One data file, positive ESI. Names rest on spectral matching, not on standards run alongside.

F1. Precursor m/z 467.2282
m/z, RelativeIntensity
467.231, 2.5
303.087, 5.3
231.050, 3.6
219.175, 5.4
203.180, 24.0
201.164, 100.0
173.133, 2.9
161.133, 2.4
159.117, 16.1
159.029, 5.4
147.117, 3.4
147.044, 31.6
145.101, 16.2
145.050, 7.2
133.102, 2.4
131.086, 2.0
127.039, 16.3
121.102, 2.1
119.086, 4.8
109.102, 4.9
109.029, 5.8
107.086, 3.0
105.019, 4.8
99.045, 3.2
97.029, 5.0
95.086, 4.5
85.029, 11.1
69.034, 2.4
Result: Formula only (level 4): C24H34O9, [M+H]+. Retention time: 278 s.
Peak formulas, by exact mass: 85.029: C4H5O2+ | 95.086: C7H11+ | 97.029: C5H5O2+ | 105.019: C3H5O4+ | 109.029: C6H5O2+ | 109.102: C8H13+ | 119.086: C9H11+ | 127.039: C6H7O3+ | 145.050: C6H9O4+ | 145.101: C11H13+ | 147.044: C9H7O2+ | 159.029: C6H7O5+ | 159.117: C12H15+ | 201.164: C15H21+ | 203.180: C15H23+ | 219.175: C15H23O+ | 467.231: C24H35O9+ precursor

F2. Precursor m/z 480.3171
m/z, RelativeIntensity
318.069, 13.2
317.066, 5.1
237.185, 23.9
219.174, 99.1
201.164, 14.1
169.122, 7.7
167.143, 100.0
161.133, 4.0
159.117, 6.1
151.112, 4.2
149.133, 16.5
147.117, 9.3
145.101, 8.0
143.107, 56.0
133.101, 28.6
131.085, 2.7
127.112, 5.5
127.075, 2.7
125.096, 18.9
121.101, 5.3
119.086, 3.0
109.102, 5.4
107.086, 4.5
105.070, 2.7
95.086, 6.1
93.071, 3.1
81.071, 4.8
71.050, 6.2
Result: Likely formula C23H42O9 ([M+NH4]+, ion C23H46NO9+). Estimated probability 0.94. Retention time: 275 s.
Peak formulas, by exact mass: 71.050: C4H7O+ | 81.071: C6H9+ | 95.086: C7H11+ | 107.086: C8H11+ | 109.102: C8H13+ | 121.101: C9H13+ | 125.096: C8H13O+ | 127.112: C8H15O+ | 133.101: C10H13+ | 143.107: C8H15O2+ | 145.101: C11H13+ | 147.117: C11H15+ | 149.133: C11H17+ | 151.112: C10H15O+ | 159.117: C12H15+ | 167.143: C11H19O+ | 169.122: C10H17O2+ | 201.164: C15H21+ | 219.174: C15H23O+ | 237.185: C15H25O2+

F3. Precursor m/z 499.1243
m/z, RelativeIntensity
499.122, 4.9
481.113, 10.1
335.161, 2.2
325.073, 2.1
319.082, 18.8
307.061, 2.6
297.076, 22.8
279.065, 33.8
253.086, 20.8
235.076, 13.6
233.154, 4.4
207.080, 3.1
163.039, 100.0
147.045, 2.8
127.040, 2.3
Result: The ion is C25H23O11+. Estimated probability 0.99. Retention time: 292 s.
Peak formulas, by exact mass: 163.039: C9H7O3+ | 235.076: C16H11O2+ | 253.086: C16H13O3+ | 279.065: C17H11O4+ | 297.076: C17H13O5+ | 319.082: C16H15O7+ | 481.113: C25H21O10+ (H2O lost) | 499.122: C25H23O11+ precursor

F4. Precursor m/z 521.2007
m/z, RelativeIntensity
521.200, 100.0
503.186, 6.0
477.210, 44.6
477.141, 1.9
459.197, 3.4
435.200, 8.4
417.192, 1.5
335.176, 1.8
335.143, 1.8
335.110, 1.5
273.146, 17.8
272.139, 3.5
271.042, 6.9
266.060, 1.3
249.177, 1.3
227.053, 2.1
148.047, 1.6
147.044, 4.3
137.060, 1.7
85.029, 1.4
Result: Likely formula C24H34O11 ([M+Na]+, ion C24H34NaO11+). Estimated probability 0.91. Retention time: 301 s.
Peak formulas, by exact mass: 147.044: C9H7O2+ | 227.053: C8H12NaO6+ | 271.042: C9H12NaO8+ | 273.146: C15H22NaO3+ | 435.200: C21H32NaO8+ (C3H2O3 lost) | 477.210: C23H34NaO9+ (CO2 lost) | 521.200: C24H34NaO11+ precursor

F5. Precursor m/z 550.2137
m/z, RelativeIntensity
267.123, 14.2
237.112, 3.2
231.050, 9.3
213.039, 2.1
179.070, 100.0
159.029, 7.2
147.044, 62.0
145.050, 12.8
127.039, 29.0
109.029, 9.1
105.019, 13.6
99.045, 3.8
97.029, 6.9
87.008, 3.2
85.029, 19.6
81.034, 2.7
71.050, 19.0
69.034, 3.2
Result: Likely formula C23H32O14 ([M+NH4]+, ion C23H36NO14+). Estimated probability 0.97. Retention time: 305 s.
Peak formulas, by exact mass: 71.050: C4H7O+ | 85.029: C4H5O2+ | 97.029: C5H5O2+ | 105.019: C3H5O4+ | 109.029: C6H5O2+ | 127.039: C6H7O3+ | 145.050: C6H9O4+ | 147.044: C9H7O2+ | 159.029: C6H7O5+ | 179.070: C10H11O3+ | 231.050: C9H11O7+ | 267.123: C14H19O5+

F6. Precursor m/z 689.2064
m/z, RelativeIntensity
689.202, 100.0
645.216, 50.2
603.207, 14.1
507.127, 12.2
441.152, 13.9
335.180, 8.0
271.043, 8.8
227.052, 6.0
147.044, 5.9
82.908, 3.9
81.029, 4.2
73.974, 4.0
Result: Likely formula C31H38O16 ([M+Na]+, ion C31H38NaO16+). Estimated probability 0.94. Retention time: 294 s.
Peak formulas, by exact mass: 147.044: C9H7O2+ | 271.043: C9H12NaO8+ | 335.180: C26H23+ | 441.152: C22H26NaO8+ | 507.127: C25H24NaO10+ | 603.207: C28H36NaO13+ (C3H2O3 lost) | 645.216: C30H38NaO14+ (CO2 lost) | 689.202: C31H38NaO16+ precursor

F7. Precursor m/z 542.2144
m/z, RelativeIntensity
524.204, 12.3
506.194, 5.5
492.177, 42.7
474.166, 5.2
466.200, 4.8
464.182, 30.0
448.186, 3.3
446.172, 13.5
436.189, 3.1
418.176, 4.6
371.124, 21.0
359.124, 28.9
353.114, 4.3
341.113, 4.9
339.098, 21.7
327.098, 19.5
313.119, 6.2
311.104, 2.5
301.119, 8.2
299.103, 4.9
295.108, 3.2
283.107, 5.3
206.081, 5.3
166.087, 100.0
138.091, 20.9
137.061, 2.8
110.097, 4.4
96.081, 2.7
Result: Likely formula C27H31N3O9 ([M+H]+, ion C27H32N3O9+). Estimated probability 0.99. Retention time: 285 s.
Peak formulas, by exact mass: 110.097: C7H12N+ | 138.091: C8H12NO+ | 166.087: C9H12NO2+ | 206.081: C11H12NO3+ | 283.107: C16H15N2O3+ | 299.103: C16H15N2O4+ | 301.119: C16H17N2O4+ | 313.119: C17H17N2O4+ | 327.098: C17H15N2O5+ | 339.098: C18H15N2O5+ | 341.113: C18H17N2O5+ | 353.114: C19H17N2O5+ | 359.124: C18H19N2O6+ | 371.124: C19H19N2O6+ | 418.176: C24H24N3O4+ | 446.172: C25H24N3O5+ (C2H8O4 lost) | 464.182: C25H26N3O6+ (C2H6O3 lost) | 474.166: C26H24N3O6+ (CH8O3 lost) | 492.177: C26H26N3O7+ (CH6O2 lost) | 506.194: C27H28N3O7+ (2 H2O lost) | 524.204: C27H30N3O8+ (H2O lost)

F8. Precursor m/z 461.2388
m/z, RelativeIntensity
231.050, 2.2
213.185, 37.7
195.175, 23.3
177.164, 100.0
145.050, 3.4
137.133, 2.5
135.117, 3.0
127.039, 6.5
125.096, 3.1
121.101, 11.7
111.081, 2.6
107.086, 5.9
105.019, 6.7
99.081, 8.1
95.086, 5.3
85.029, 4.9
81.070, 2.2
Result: The ion is C22H37O10+. Estimated probability 1.00. Retention time: 298 s.
Peak formulas, by exact mass: 85.029: C4H5O2+ | 95.086: C7H11+ | 99.081: C6H11O+ | 105.019: C3H5O4+ | 107.086: C8H11+ | 121.101: C9H13+ | 127.039: C6H7O3+ | 177.164: C13H21+ | 195.175: C13H23O+ | 213.185: C13H25O2+

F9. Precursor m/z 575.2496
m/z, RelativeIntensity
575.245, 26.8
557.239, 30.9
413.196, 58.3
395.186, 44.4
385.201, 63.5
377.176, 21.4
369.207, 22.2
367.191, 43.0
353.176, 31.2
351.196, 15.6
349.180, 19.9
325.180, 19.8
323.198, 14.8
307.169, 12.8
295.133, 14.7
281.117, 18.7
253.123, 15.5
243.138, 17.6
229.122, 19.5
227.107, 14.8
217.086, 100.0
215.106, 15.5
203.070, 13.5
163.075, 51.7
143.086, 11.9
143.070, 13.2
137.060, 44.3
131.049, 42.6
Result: The ion is C30H39O11+. Estimated probability 0.94. Retention time: 299 s.
Peak formulas, by exact mass: 131.049: C9H7O+ | 137.060: C8H9O2+ | 143.070: C7H11O3+ | 143.086: C11H11+ | 163.075: C10H11O2+ | 203.070: C12H11O3+ | 215.106: C14H15O2+ | 217.086: C13H13O3+ | 227.107: C15H15O2+ | 229.122: C15H17O2+ | 243.138: C16H19O2+ | 253.123: C17H17O2+ | 281.117: C18H17O3+ | 295.133: C19H19O3+ | 307.169: C21H23O2+ | 325.180: C21H25O3+ | 349.180: C23H25O3+ | 351.196: C23H27O3+ | 353.176: C22H25O4+ | 367.191: C23H27O4+ | 369.207: C23H29O4+ | 377.176: C24H25O4+ | 385.201: C23H29O5+ | 395.186: C24H27O5+ | 413.196: C24H29O6+ | 557.239: C30H37O10+ (H2O lost) | 575.245: C30H39O11+ precursor

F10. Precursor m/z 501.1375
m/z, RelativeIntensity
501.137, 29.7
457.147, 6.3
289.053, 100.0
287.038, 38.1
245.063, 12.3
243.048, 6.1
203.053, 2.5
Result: Likely formula C23H26O11 ([M+Na]+, ion C23H26NaO11+). Estimated probability 0.99. Retention time: 302 s.
Peak formulas, by exact mass: 243.048: C8H12NaO7+ | 245.063: C8H14NaO7+ | 287.038: C9H12NaO9+ | 289.053: C9H14NaO9+ | 457.147: C22H26NaO9+ (CO2 lost) | 501.137: C23H26NaO11+ precursor

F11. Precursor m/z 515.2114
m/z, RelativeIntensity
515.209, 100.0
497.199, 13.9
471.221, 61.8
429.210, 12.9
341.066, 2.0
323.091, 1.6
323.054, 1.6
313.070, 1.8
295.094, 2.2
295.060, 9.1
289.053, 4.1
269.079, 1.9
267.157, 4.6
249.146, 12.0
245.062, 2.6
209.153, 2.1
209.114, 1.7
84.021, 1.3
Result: Likely formula C22H36O12 ([M+Na]+, ion C22H36NaO12+). Estimated probability 0.93. Retention time: 267 s.
Peak formulas, by exact mass: 245.062: C8H14NaO7+ | 249.146: C13H22NaO3+ | 267.157: C13H24NaO4+ | 289.053: C9H14NaO9+ | 429.210: C19H34NaO9+ (C3H2O3 lost) | 471.221: C21H36NaO10+ (CO2 lost) | 497.199: C22H34NaO11+ (H2O lost) | 515.209: C22H36NaO12+ precursor

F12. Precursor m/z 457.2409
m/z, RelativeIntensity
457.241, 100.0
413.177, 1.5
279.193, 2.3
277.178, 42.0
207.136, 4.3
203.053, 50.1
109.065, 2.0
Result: Likely formula C21H38O9 ([M+Na]+, ion C21H38NaO9+). Estimated probability 0.99. Retention time: 263 s.
Peak formulas, by exact mass: 109.065: C7H9O+ | 203.053: C6H12NaO6+ | 207.136: C11H20NaO2+ | 277.178: C15H26NaO3+ | 279.193: C15H28NaO3+ | 457.241: C21H38NaO9+ precursor

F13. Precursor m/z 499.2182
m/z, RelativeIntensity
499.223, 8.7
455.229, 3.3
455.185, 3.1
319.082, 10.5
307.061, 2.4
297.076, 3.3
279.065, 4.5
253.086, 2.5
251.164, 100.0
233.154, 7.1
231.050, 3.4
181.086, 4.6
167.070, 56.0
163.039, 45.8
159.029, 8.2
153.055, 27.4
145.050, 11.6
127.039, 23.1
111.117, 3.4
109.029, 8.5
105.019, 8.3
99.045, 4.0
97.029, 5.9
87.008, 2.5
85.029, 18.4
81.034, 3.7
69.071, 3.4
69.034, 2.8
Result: Tentative composition C24H35O11+. Estimated probability 0.76. Retention time: 299 s.
Peak formulas, by exact mass: 85.029: C4H5O2+ | 97.029: C5H5O2+ | 105.019: C3H5O4+ | 109.029: C6H5O2+ | 127.039: C6H7O3+ | 145.050: C6H9O4+ | 153.055: C8H9O3+ | 159.029: C6H7O5+ | 163.039: C9H7O3+ | 167.070: C9H11O3+ | 181.086: C10H13O3+ | 233.154: C15H21O2+ | 251.164: C15H23O3+ | 499.223: C24H35O11+ precursor

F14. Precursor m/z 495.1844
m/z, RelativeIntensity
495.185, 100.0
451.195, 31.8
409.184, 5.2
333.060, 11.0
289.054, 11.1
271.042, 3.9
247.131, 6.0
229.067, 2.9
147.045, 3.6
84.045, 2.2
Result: Likely formula C22H32O11 ([M+Na]+, ion C22H32NaO11+). Estimated probability 0.95. Retention time: 266 s.
Peak formulas, by exact mass: 147.045: C9H7O2+ | 247.131: C13H20NaO3+ | 271.042: C9H12NaO8+ | 333.060: C14H14NaO8+ | 409.184: C19H30NaO8+ (C3H2O3 lost) | 451.195: C21H32NaO9+ (CO2 lost) | 495.185: C22H32NaO11+ precursor

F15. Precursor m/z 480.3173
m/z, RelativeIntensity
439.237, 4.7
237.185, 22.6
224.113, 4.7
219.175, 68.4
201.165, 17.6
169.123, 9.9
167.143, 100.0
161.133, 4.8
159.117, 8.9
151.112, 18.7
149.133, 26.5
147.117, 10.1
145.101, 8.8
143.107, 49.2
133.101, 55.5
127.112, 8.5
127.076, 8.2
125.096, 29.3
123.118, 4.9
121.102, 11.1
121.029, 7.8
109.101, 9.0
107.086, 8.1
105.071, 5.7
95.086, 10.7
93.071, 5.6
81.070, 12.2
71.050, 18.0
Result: Likely formula C23H42O9 ([M+NH4]+, ion C23H46NO9+). Estimated probability 0.94. Retention time: 255 s.
Peak formulas, by exact mass: 71.050: C4H7O+ | 81.070: C6H9+ | 93.071: C7H9+ | 95.086: C7H11+ | 105.071: C8H9+ | 107.086: C8H11+ | 109.101: C8H13+ | 121.029: C7H5O2+ | 121.102: C9H13+ | 123.118: C9H15+ | 125.096: C8H13O+ | 127.076: C7H11O2+ | 127.112: C8H15O+ | 133.101: C10H13+ | 143.107: C8H15O2+ | 145.101: C11H13+ | 147.117: C11H15+ | 149.133: C11H17+ | 151.112: C10H15O+ | 159.117: C12H15+ | 161.133: C12H17+ | 167.143: C11H19O+ | 169.123: C10H17O2+ | 201.165: C15H21+ | 219.175: C15H23O+ | 224.113: C8H18NO6+ | 237.185: C15H25O2+

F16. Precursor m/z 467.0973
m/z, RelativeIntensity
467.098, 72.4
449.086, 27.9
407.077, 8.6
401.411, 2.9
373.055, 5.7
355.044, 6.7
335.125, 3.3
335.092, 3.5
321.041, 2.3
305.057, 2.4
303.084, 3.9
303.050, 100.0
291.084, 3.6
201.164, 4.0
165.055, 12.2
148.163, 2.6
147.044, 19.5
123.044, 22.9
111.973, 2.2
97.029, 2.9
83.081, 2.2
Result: Likely formula C24H18O10 ([M+H]+, ion C24H19O10+). Estimated probability 0.97. Retention time: 255 s.
Chance of each structure for C24H18O10 [M+H]+: O=C(O)CC(c1ccccc1O)c1c(O)cc(O)c2c(=O)c(O)c(-c3ccc(O)c(O)c3)oc12 (in silico) (0.11) | none of these (0.89)
Peak formulas, by exact mass: 123.044: C7H7O2+ | 147.044: C9H7O2+ | 165.055: C9H9O3+ | 303.050: C15H11O7+ | 355.044: C18H11O8+ | 373.055: C18H13O9+ (C6H6O lost) | 407.077: C22H15O8+ (C2H4O2 lost) | 449.086: C24H17O9+ (H2O lost) | 467.098: C24H19O10+ precursor

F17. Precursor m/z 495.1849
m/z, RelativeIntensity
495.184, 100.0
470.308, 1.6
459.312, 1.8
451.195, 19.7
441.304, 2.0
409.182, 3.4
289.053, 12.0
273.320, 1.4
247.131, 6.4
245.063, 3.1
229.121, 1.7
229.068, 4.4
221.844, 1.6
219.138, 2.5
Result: Likely formula C22H32O11 ([M+Na]+, ion C22H32NaO11+). Estimated probability 0.96. Retention time: 297 s.
Peak formulas, by exact mass: 219.138: C14H19O2+ | 229.068: C8H14NaO6+ | 229.121: C13H18NaO2+ | 245.063: C8H14NaO7+ | 247.131: C13H20NaO3+ | 289.053: C9H14NaO9+ | 409.182: C19H30NaO8+ (C3H2O3 lost) | 451.195: C21H32NaO9+ (CO2 lost) | 495.184: C22H32NaO11+ precursor

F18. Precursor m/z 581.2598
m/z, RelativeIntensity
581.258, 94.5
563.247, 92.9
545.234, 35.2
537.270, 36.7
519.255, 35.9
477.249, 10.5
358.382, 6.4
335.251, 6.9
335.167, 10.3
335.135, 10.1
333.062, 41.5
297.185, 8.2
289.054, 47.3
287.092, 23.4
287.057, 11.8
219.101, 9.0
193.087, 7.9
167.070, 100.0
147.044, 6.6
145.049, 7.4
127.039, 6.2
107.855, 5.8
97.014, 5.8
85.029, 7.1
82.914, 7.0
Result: Likely formula C27H42O12 ([M+Na]+, ion C27H42NaO12+). Estimated probability 0.92. Retention time: 281 s.
Peak formulas, by exact mass: 85.029: C4H5O2+ | 97.014: CH5O5+ | 127.039: C6H7O3+ | 145.049: C6H9O4+ | 147.044: C9H7O2+ | 167.070: C9H11O3+ | 193.087: C11H13O3+ | 219.101: C13H15O3+ | 287.057: C15H11O6+ | 287.092: C16H15O5+ | 289.054: C9H14NaO9+ | 297.185: C20H25O2+ | 335.135: C14H23O9+ | 335.167: C13H28NaO8+ | 519.255: C26H40NaO9+ (CH2O3 lost) | 537.270: C26H42NaO10+ (CO2 lost) | 563.247: C27H40NaO11+ (H2O lost) | 581.258: C27H42NaO12+ precursor

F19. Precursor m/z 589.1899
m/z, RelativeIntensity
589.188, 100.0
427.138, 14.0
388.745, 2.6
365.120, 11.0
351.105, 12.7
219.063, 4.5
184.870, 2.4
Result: Likely formula C27H34O13 ([M+Na]+, ion C27H34NaO13+). Estimated probability 0.98. Retention time: 268 s.
Peak formulas, by exact mass: 219.063: C10H12NaO4+ | 351.105: C15H20NaO8+ | 365.120: C16H22NaO8+ | 427.138: C21H24NaO8+ | 589.188: C27H34NaO13+ precursor

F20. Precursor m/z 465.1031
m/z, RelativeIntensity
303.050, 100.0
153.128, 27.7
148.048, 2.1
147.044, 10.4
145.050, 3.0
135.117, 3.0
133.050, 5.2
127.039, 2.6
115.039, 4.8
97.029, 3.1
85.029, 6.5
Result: Level 3: C21H20O12 | [M+H]+ | Hyperoside or isomer | O=c1c(OC2OC(CO)C(O)C(O)C2O)c(-c2ccc(O)c(O)c2)oc2cc(O)cc(O)c12 Ambiguous: Isoquercitroside (O=c1c(OC2OC(C(O)CO)C(O)C2O)c(-c2ccc(O)c(O)c2)oc2cc(O)cc(O)c12) fits too. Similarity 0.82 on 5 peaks. Retention time: 274 s.
Peak formulas, by exact mass: 85.029: C4H5O2+ | 97.029: C5H5O2+ | 127.039: C6H7O3+ | 145.050: C6H9O4+ | 303.050: C15H11O7+

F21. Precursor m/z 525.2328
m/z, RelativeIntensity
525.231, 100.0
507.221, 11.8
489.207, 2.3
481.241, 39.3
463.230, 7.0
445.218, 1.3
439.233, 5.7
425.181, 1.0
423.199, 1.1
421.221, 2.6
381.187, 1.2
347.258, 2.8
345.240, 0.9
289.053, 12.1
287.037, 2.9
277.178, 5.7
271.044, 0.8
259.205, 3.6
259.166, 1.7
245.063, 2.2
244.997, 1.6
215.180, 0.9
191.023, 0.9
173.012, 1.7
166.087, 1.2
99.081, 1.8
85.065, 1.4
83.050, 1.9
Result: Likely formula C24H38O11 ([M+Na]+, ion C24H38NaO11+). Estimated probability 0.95. Retention time: 305 s.
Peak formulas, by exact mass: 83.050: C5H7O+ | 99.081: C6H11O+ | 245.063: C8H14NaO7+ | 259.205: C18H27O+ | 277.178: C15H26NaO3+ | 287.037: C9H12NaO9+ | 289.053: C9H14NaO9+ | 463.230: C23H36NaO8+ (CH2O3 lost) | 481.241: C23H38NaO9+ (CO2 lost) | 507.221: C24H36NaO10+ (H2O lost) | 525.231: C24H38NaO11+ precursor

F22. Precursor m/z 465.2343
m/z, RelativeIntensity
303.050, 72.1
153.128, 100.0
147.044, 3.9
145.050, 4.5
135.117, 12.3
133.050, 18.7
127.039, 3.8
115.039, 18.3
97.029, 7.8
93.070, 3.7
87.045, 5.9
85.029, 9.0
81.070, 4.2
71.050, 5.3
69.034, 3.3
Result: The ion is C21H37O11+. Estimated probability 1.00. Retention time: 273 s.
Peak formulas, by exact mass: 71.050: C4H7O+ | 81.070: C6H9+ | 85.029: C4H5O2+ | 87.045: C4H7O2+ | 97.029: C5H5O2+ | 115.039: C5H7O3+ | 133.050: C5H9O4+ | 135.117: C10H15+ | 145.050: C6H9O4+ | 153.128: C10H17O+

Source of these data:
Species: Coreopsis lanceolata
Instrument: Orbitrap Fusion
Material: leaf
Setting: botanical garden, adult live plants
Data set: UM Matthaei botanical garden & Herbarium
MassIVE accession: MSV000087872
